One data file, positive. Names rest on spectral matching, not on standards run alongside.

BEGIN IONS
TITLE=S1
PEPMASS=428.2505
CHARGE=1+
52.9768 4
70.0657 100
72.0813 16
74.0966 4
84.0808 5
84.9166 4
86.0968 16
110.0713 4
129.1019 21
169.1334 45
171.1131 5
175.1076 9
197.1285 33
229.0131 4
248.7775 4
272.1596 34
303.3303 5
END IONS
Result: Peaks explained: 197.1285 C10H17N2O2+, 169.1334 C9H17N2O+, 70.0657 C4H8N+. C19H34N5O6+; most likely C19H33N5O6 as [M+H]+. No structure assigned. Likely class: Polypeptides. Observed at 1.8 min.
Candidates for C19H33N5O6 [M+H]+, with the chance of each: CC(C)C(N)C(=O)NCC(=O)N1CCCC1C(=O)NC(C(=O)NCC(=O)O)C(C)C (in silico), p=0.15; CC(C)C(N)C(=O)N1CCCC1C(=O)NCC(=O)NC(C(=O)NCC(=O)O)C(C)C, p=0.10; something else, p=0.75

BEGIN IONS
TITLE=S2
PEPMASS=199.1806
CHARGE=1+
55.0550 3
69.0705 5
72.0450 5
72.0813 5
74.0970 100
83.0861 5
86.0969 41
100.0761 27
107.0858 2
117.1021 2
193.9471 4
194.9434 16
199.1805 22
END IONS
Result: Peaks explained: 86.0969 C5H12N+, 74.0970 C4H12N+. C11H23N2O+; most likely C11H22N2O as [M+H]+. No structure assigned. Likely class: Organic carbonic acids and derivatives. Observed at 1.8 min.
Candidates for C11H22N2O [M+H]+, with the chance of each: 3-cyclohexyl-1,1-diethylurea, CCN(CC)C(=O)NC1CCCCC1, p=0.20; something else, p=0.80

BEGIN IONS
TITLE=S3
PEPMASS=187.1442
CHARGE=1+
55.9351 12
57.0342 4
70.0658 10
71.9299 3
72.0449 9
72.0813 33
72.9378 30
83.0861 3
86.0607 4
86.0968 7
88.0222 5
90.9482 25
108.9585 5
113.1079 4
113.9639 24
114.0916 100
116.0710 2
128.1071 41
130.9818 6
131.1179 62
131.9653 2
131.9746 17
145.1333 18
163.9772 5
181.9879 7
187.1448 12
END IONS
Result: C9H19N2O2+; most likely C9H18N2O2 as [M+H]+. No structure assigned. Likely class: Carboxylic acids and derivatives. Observed at 1.8 min.
Candidates for C9H18N2O2 [M+H]+, with the chance of each: N-(4-acetamidobutyl)propanamide, CCC(=O)NCCCCNC(C)=O (in silico), p=0.23; something else, p=0.77

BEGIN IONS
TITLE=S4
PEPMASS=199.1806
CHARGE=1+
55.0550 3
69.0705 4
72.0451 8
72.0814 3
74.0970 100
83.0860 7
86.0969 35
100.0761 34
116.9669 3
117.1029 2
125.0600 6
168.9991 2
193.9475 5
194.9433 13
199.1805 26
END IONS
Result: Peaks explained: 86.0969 C5H12N+, 74.0970 C4H12N+. C11H23N2O+; most likely C11H22N2O as [M+H]+. No structure assigned. Likely class: Organic carbonic acids and derivatives. Observed at 1.9 min.
Candidates for C11H22N2O [M+H]+, with the chance of each: 3-cyclohexyl-1,1-diethylurea, CCN(CC)C(=O)NC1CCCCC1, p=0.20; something else, p=0.80

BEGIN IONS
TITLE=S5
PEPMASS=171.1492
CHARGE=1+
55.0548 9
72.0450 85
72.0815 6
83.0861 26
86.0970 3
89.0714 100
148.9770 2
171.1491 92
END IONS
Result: Fragments: 89.0714 C3H9N2O+, 83.0861 C6H11+, 72.0815 C4H10N+, 72.0450 C3H6NO+, 55.0548 C4H7+. C9H19N2O+; most likely C9H18N2O as [M+H]+. No structure assigned. Observed at 2.0 min.
Candidates for C9H18N2O [M+H]+, with the chance of each: 3-Cyclohexyl-1,1-dimethylurea, CN(C)C(=O)NC1CCCCC1, p=0.28; something else, p=0.72

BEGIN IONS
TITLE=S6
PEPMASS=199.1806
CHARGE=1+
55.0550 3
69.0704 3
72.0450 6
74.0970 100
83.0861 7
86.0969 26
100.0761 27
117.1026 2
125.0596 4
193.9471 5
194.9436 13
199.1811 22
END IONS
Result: Fragment formulas: 100.0761 C5H10NO+, 74.0970 C4H12N+. C11H23N2O+; most likely C11H22N2O as [M+H]+. No structure assigned. Likely class: Organic carbonic acids and derivatives. Observed at 2.0 min.
Candidates for C11H22N2O [M+H]+, with the chance of each: 3-cyclohexyl-1,1-diethylurea, CCN(CC)C(=O)NC1CCCCC1, p=0.20; something else, p=0.80

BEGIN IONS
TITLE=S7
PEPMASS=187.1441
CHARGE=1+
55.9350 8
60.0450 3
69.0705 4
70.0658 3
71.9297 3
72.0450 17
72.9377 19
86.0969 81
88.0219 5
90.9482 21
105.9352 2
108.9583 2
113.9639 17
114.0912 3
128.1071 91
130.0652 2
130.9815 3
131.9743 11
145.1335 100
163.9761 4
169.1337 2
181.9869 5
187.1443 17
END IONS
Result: The precursor loses C2H2O (ketene) to 145.1335. [M+H]+ of N-(5-acetamidopentyl)acetamide (C9H18N2O2); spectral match. CC(=O)NCCCCCNC(C)=O Regioisomers cannot be ruled out by MS2. Class: Organic acids and derivatives > Carboxylic acids and derivatives. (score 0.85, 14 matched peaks). Observed at 2.0 min.

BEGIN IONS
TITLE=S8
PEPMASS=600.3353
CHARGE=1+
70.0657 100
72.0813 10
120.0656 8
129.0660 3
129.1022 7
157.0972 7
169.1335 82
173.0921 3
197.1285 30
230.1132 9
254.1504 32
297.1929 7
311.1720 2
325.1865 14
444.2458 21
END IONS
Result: Fragments: 254.1504 C12H20N3O3+, 169.1335 C9H17N2O+, 70.0657 C4H8N+. C26H46N7O9+; most likely C26H45N7O9 as [M+H]+. No structure assigned. Likely class: Polypeptides. Observed at 2.0 min.

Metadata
Organism: Tolypothrix tenuis SAG 94.79
Instrument: Q Exactive HF
Preparation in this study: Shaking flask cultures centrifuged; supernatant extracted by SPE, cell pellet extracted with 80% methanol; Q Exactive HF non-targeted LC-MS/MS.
Extract: solid phase extraction
Setting: shaking flask culture
Material: culture supernatant
Project: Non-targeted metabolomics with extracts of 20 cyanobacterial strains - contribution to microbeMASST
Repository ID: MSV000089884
